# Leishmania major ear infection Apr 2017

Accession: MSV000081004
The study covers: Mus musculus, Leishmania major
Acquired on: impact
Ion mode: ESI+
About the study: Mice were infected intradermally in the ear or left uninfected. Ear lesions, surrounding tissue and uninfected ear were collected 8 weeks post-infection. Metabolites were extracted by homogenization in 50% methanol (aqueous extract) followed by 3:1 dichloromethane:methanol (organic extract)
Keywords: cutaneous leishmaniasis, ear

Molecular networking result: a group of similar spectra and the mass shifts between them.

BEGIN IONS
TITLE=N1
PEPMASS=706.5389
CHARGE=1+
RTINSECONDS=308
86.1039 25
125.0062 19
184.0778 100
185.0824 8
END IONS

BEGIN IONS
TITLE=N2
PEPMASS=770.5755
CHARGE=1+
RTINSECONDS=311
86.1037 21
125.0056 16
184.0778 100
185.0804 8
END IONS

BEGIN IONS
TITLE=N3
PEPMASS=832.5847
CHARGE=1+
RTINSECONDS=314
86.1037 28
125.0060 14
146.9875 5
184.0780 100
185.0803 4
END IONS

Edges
N2 = N1 +C5H4 (64.0366)
N3 = N2 +C5H2 (62.0092)

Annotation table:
N2: Ion C43H81NO8P+, likely [M+H]+ of C43H80NO8P; structure open.
N1: [M+H]+ of PC 30:0, C38H76NO8P.
N3: Ion C48H83NO8P+, likely [M+H]+ of C48H82NO8P; structure open. Likely class: Glycerophospholipids.
